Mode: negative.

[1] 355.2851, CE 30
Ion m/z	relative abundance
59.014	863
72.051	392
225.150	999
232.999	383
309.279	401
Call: Ion formula C21H39O4-; adduct and structure open. Estimated probability 1.00. It comes off at 4.4 min.
Peak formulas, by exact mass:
- 59.014 = C2H3O2-
- 225.150 = C13H21O3- (C8H18O lost)

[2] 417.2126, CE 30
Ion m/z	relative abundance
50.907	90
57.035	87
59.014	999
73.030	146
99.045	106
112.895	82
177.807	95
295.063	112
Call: Ion formula C20H33O9-; adduct and structure open. Estimated probability 0.98. It comes off at 4.4 min.
Peak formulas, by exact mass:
- 57.035 = C3H5O-
- 59.014 = C2H3O2-
- 73.030 = C3H5O2-
- 99.045 = C5H7O2-

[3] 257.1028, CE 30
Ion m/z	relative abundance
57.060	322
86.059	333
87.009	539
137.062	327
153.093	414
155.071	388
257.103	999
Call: Ion formula C12H17O6-; adduct and structure open. Estimated probability 0.98. It comes off at 4.4 min.
Peak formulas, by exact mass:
- 87.009 = C3H3O3- (C9H14O3 lost)
- 153.093 = C9H13O2- (C3H4O4 lost)
- 155.071 = C8H11O3- (C4H6O3 lost)
- 257.103 = C12H17O6- (precursor)

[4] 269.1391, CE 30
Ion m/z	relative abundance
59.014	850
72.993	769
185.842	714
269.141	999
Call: Ion formula C14H21O5-; adduct and structure open. Estimated probability 0.90. It comes off at 4.6 min.
Peak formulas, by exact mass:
- 59.014 = C2H3O2-
- 72.993 = C2HO3- (C12H20O2 lost)
- 269.141 = C14H21O5- (precursor)

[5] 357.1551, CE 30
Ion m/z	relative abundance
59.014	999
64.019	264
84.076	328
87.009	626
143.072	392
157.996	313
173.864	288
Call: Ion formula C17H25O8-; adduct and structure open. Estimated probability 0.96. It comes off at 4.2 min.
Peak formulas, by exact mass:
- 59.014 = C2H3O2-
- 87.009 = C3H3O3-
- 143.072 = C7H11O3-

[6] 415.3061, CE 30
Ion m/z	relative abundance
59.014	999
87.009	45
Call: Ion formula C23H43O6-; adduct and structure open. Estimated probability 0.99. It comes off at 4.4 min.
Peak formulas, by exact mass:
- 59.014 = C2H3O2-
- 87.009 = C3H3O3-

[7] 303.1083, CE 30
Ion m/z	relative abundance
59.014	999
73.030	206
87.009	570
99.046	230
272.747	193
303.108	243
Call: Ion formula C13H19O8-; adduct and structure open. Estimated probability 0.95. It comes off at 4.4 min.
Peak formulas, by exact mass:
- 59.014 = C2H3O2-
- 73.030 = C3H5O2-
- 87.009 = C3H3O3-
- 99.046 = C5H7O2-
- 303.108 = C13H19O8- (precursor)

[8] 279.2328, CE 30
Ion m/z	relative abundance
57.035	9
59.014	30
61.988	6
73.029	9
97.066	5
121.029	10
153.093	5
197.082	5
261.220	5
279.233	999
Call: Ion formula C18H31O2-; adduct and structure open. Estimated probability 1.00. It comes off at 4.5 min.
Peak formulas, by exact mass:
- 57.035 = C3H5O-
- 59.014 = C2H3O2-
- 73.029 = C3H5O2-
- 97.066 = C6H9O- (C12H22O lost)
- 153.093 = C9H13O2- (C9H18 lost)
- 279.233 = C18H31O2- (precursor)

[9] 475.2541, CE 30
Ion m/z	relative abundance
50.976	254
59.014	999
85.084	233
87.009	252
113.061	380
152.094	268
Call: Ion formula C23H39O10-; adduct and structure open. Estimated probability 0.93. It comes off at 4.3 min.
Peak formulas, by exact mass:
- 59.014 = C2H3O2-
- 87.009 = C3H3O3-
- 113.061 = C6H9O2-

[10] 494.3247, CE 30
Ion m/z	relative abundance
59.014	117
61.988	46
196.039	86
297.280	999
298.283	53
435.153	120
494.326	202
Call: Lipid: LPE 19:0 (C24H50NO7P, [M-H]-). It comes off at 4.6 min.
Peak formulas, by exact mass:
- 59.014 = C2H3O2-
- 196.039 = C5H11NO5P-
- 297.280 = C19H37O2- (C5H12NO5P lost)
- 494.326 = C24H49NO7P- (precursor)

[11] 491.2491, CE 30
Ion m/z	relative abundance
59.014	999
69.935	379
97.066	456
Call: Ion formula C23H39O11-; adduct and structure open. This ion alone may not settle the call. Estimated probability 0.93. It comes off at 4.3 min.
Peak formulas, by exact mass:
- 59.014 = C2H3O2-
- 97.066 = C6H9O-

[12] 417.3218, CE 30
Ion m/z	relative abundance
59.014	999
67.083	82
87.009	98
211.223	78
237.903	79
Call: Ion formula C23H45O6-; adduct and structure open. Estimated probability 0.91. It comes off at 4.5 min.
Peak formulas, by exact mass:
- 59.014 = C2H3O2-
- 87.009 = C3H3O3-

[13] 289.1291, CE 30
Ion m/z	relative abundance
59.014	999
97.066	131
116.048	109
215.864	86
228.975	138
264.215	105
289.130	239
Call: Ion formula C13H21O7-; adduct and structure open. Estimated probability 0.97. It comes off at 4.3 min.
Peak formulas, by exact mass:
- 59.014 = C2H3O2-
- 97.066 = C6H9O- (C7H12O6 lost)
- 289.130 = C13H21O7- (precursor)

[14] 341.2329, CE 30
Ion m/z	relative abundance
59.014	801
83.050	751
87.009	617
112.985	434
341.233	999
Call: Ion formula C19H33O5-; adduct and structure open. Estimated probability 0.98. It comes off at 4.6 min.
Peak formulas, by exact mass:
- 59.014 = C2H3O2-
- 83.050 = C5H7O-
- 87.009 = C3H3O3-
- 341.233 = C19H33O5- (precursor)

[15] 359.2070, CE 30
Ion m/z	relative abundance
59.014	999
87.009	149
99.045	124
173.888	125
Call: Ion formula C18H31O7-; adduct and structure open. Estimated probability 0.96. It comes off at 4.5 min.
Peak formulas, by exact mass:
- 59.014 = C2H3O2-
- 87.009 = C3H3O3-
- 99.045 = C5H7O2-

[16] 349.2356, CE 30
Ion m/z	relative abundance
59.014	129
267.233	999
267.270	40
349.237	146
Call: Ion formula C19H34NaO4-; adduct and structure open. This ion alone may not settle the call. Estimated probability 0.93. It comes off at 4.6 min.
Peak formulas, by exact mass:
- 59.014 = C2H3O2-
- 267.233 = C17H31O2- (C2H3NaO2 lost)
- 349.237 = C19H34NaO4- (precursor)

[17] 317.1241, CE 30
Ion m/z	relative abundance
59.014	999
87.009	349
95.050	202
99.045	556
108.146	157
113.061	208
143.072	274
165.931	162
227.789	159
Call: Ion formula C14H21O8-; adduct and structure open. Estimated probability 0.94. It comes off at 4.4 min.
Peak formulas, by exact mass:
- 59.014 = C2H3O2-
- 87.009 = C3H3O3-
- 95.050 = C6H7O-
- 99.045 = C5H7O2-
- 113.061 = C6H9O2-
- 143.072 = C7H11O3- (C7H10O5 lost)

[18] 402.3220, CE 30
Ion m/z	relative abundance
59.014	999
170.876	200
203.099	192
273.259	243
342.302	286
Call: Ion formula C22H44NO5-; adduct and structure open. Estimated probability 0.94. It comes off at 4.1 min.
Peak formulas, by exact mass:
- 59.014 = C2H3O2-
- 273.259 = C20H33- (C2H11NO5 lost)
- 342.302 = C20H40NO3- (C2H4O2 lost)

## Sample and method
Species: Caenorhabditis elegans
Instrument: Thermo Orbitrap ID-X Tribrid
This injection: genotype: osm-8(dr170) ptr-23(dr180) double mutant; material: whole worms (day 1 adults); medium: NGM plates with OP50, 51 mM NaCl; time: day 1 adult; method: negative mode lipidomics, C18; chromatography: Reversed phase; Thermo Accucore Vanquish C18+ UHPLC (100 x 2.1mm, 1.5um)
Title: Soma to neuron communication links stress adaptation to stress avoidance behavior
